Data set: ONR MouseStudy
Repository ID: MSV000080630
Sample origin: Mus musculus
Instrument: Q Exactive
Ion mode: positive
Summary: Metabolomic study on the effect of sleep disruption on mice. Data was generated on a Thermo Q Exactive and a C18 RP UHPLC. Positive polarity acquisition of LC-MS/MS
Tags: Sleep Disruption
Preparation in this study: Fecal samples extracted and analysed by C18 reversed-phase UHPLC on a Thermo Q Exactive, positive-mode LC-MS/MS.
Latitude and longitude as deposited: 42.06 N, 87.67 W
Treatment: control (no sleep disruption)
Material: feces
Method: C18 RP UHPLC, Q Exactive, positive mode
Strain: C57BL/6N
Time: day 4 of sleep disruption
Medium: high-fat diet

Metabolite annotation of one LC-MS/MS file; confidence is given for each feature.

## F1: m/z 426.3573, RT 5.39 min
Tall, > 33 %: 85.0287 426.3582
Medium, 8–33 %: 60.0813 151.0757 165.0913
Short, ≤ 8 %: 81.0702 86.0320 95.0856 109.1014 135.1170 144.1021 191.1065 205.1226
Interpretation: Ion formula C25H48NO4+; adduct and structure open. Likely class: Fatty Acyls. Estimated probability 1.00.
Peak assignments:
  60.0813 = C3H10N+
  81.0702 = C6H9+
  85.0287 = C4H5O2+
  95.0856 = C7H11+
  151.0757 = C9H11O2+
  165.0913 = C10H13O2+
  426.3582 = C25H48NO4+ (precursor)

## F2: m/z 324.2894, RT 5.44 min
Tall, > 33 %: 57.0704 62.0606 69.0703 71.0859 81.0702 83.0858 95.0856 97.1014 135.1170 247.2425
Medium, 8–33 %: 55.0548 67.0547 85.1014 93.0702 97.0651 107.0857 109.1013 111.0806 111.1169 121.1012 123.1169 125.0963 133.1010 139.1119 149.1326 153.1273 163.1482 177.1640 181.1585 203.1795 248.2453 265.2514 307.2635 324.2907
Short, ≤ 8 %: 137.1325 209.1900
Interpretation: Level 3: NAE 18:2 | C20H37NO2 | [M+H]+.
Peak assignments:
  55.0548 = C4H7+
  57.0704 = C4H9+
  62.0606 = C2H8NO+
  67.0547 = C5H7+
  69.0703 = C5H9+
  71.0859 = C5H11+
  81.0702 = C6H9+
  83.0858 = C6H11+
  85.1014 = C6H13+
  93.0702 = C7H9+
  95.0856 = C7H11+
  97.0651 = C6H9O+
  97.1014 = C7H13+
  107.0857 = C8H11+
  109.1013 = C8H13+
  111.0806 = C7H11O+
  111.1169 = C8H15+
  121.1012 = C9H13+
  123.1169 = C9H15+
  125.0963 = C8H13O+ (C12H25NO lost)
  133.1010 = C10H13+ (C10H25NO2 lost)
  135.1170 = C10H15+ (C10H23NO2 lost)
  137.1325 = C10H17+ (C10H21NO2 lost)
  139.1119 = C9H15O+ (C11H23NO lost)
  149.1326 = C11H17+ (C9H21NO2 lost)
  153.1273 = C10H17O+ (C10H21NO lost)
  163.1482 = C12H19+ (C8H19NO2 lost)
  177.1640 = C13H21+ (C7H17NO2 lost)
  181.1585 = C12H21O+ (C8H17NO lost)
  209.1900 = C14H25O+ (C6H13NO lost)
  247.2425 = C18H31+ (C2H7NO2 lost)
  265.2514 = C18H33O+ (C2H5NO lost)
  307.2635 = C20H35O2+ (NH3 lost)
  324.2907 = C20H38NO2+ (precursor)

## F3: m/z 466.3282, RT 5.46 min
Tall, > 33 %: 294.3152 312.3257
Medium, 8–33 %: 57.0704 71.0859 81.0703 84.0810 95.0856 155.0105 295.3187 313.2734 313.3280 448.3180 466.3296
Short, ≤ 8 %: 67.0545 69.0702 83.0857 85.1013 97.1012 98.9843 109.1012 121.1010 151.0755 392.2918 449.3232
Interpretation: Ion C23H49NO6P+, likely [M+H]+ of C23H48NO6P; structure open. Likely class: Glycerophospholipids. Estimated probability 0.95.
Peak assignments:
  57.0704 = C4H9+
  69.0702 = C5H9+
  71.0859 = C5H11+
  81.0703 = C6H9+
  83.0857 = C6H11+
  84.0810 = C5H10N+
  85.1013 = C6H13+
  95.0856 = C7H11+
  97.1012 = C7H13+
  98.9843 = H4O4P+
  109.1012 = C8H13+
  151.0755 = C9H11O2+
  155.0105 = C3H8O5P+
  294.3152 = C20H40N+ (C3H9O6P lost)
  312.3257 = C20H42NO+ (C3H7O5P lost)
  313.2734 = C19H37O3+ (C4H12NO3P lost)
  392.2918 = C20H43NO4P+ (C3H6O2 lost)
  448.3180 = C23H47NO5P+ (H2O lost)
  466.3296 = C23H49NO6P+ (precursor)

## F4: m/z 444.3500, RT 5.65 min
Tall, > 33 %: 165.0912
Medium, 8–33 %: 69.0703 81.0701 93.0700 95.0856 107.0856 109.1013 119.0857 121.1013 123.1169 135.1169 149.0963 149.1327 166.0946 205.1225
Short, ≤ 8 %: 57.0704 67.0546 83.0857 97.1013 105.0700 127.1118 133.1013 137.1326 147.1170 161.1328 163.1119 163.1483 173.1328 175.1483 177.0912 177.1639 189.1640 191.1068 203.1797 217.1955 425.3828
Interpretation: Formula C25H49NO3S ([M+H]+), rings plus double bonds: 2. No structure assigned.
Peak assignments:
  57.0704 = C4H9+
  67.0546 = C5H7+
  69.0703 = C5H9+
  81.0701 = C6H9+
  83.0857 = C6H11+
  93.0700 = C7H9+
  95.0856 = C7H11+
  97.1013 = C7H13+
  105.0700 = C8H9+
  107.0856 = C8H11+
  109.1013 = C8H13+
  119.0857 = C9H11+
  121.1013 = C9H13+
  123.1169 = C9H15+
  127.1118 = C8H15O+
  133.1013 = C10H13+
  135.1169 = C10H15+
  137.1326 = C10H17+
  147.1170 = C11H15+
  149.0963 = C10H13O+
  149.1327 = C11H17+
  161.1328 = C12H17+
  163.1119 = C11H15O+
  163.1483 = C12H19+
  165.0912 = C10H13O2+
  173.1328 = C13H17+
  175.1483 = C13H19+
  177.0912 = C11H13O2+
  177.1639 = C13H21+
  189.1640 = C14H21+
  191.1068 = C12H15O2+
  203.1797 = C15H23+
  205.1225 = C13H17O2+
  217.1955 = C16H25+

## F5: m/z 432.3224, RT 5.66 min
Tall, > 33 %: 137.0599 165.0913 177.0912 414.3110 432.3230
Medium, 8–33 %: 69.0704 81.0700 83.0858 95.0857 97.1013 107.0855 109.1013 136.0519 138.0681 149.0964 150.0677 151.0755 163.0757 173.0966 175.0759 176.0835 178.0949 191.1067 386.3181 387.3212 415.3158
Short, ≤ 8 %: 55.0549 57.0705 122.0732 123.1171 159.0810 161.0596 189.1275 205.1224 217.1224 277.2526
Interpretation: C25H42N3O3+ fits the precursor and fragments; [M+H]+ of C25H41N3O3. Structure not assigned.
Peak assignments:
  55.0549 = C4H7+
  57.0705 = C4H9+
  69.0704 = C5H9+
  81.0700 = C6H9+
  83.0858 = C6H11+
  95.0857 = C7H11+
  97.1013 = C7H13+
  107.0855 = C8H11+
  109.1013 = C8H13+
  123.1171 = C9H15+
  136.0519 = C8H8O2+•
  137.0599 = C8H9O2+
  138.0681 = C8H10O2+•
  149.0964 = C10H13O+
  150.0677 = C9H10O2+•
  151.0755 = C9H11O2+
  159.0810 = C11H11O+
  161.0596 = C10H9O2+
  163.0757 = C10H11O2+
  165.0913 = C10H13O2+
  173.0966 = C12H13O+
  175.0759 = C11H11O2+
  177.0912 = C11H13O2+
  189.1275 = C13H17O+
  191.1067 = C12H15O2+
  205.1224 = C13H17O2+
  217.1224 = C14H17O2+
  277.2526 = C19H33O+ (C6H9N3O2 lost)
  386.3181 = C24H40N3O+ (CH2O2 lost)
  414.3110 = C25H40N3O2+ (H2O lost)
  432.3230 = C25H42N3O3+ (precursor)

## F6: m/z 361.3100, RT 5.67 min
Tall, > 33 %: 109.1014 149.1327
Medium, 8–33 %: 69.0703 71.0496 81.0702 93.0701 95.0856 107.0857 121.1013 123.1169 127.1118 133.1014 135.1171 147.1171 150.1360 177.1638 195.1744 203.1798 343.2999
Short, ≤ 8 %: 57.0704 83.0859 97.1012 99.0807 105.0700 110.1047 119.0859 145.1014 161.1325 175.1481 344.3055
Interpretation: Ion formula C24H41O2+; adduct and structure open. Estimated probability 0.99.
Peak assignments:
  57.0704 = C4H9+
  69.0703 = C5H9+
  71.0496 = C4H7O+
  81.0702 = C6H9+
  93.0701 = C7H9+
  95.0856 = C7H11+
  97.1012 = C7H13+
  105.0700 = C8H9+
  107.0857 = C8H11+
  109.1014 = C8H13+
  121.1013 = C9H13+
  123.1169 = C9H15+
  127.1118 = C8H15O+
  133.1014 = C10H13+
  135.1171 = C10H15+
  145.1014 = C11H13+
  147.1171 = C11H15+
  149.1327 = C11H17+
  161.1325 = C12H17+
  175.1481 = C13H19+ (C11H22O2 lost)
  177.1638 = C13H21+ (C11H20O2 lost)
  195.1744 = C13H23O+ (C11H18O lost)
  203.1798 = C15H23+ (C9H18O2 lost)
  343.2999 = C24H39O+ (H2O lost)

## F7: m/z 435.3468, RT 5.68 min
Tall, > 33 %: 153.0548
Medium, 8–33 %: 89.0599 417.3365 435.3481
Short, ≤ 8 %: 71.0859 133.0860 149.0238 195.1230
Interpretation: Ion formula C27H47O4+; adduct and structure open. Estimated probability 0.98.
Peak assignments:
  71.0859 = C5H11+
  149.0238 = C8H5O3+
  153.0548 = C8H9O3+
  417.3365 = C27H45O3+ (H2O lost)
  435.3481 = C27H47O4+ (precursor)

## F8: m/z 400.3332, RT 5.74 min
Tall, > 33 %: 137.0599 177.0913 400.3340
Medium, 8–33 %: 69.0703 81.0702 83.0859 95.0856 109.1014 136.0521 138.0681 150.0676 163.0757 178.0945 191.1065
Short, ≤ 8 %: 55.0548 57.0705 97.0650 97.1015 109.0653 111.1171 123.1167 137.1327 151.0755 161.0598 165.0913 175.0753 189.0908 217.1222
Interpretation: Precursor ion composition C27H44O2+; no structure assigned.
Peak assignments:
  57.0705 = C4H9+
  69.0703 = C5H9+
  81.0702 = C6H9+
  83.0859 = C6H11+
  95.0856 = C7H11+
  97.0650 = C6H9O+
  97.1015 = C7H13+
  109.0653 = C7H9O+
  109.1014 = C8H13+
  111.1171 = C8H15+
  123.1167 = C9H15+
  136.0521 = C8H8O2+•
  137.0599 = C8H9O2+
  138.0681 = C8H10O2+•
  150.0676 = C9H10O2+•
  151.0755 = C9H11O2+
  163.0757 = C10H11O2+
  175.0753 = C11H11O2+
  177.0913 = C11H13O2+
  189.0908 = C12H13O2+
  191.1065 = C12H15O2+
  217.1222 = C14H17O2+ (C13H27 lost)
  400.3340 = C27H44O2+ (precursor)
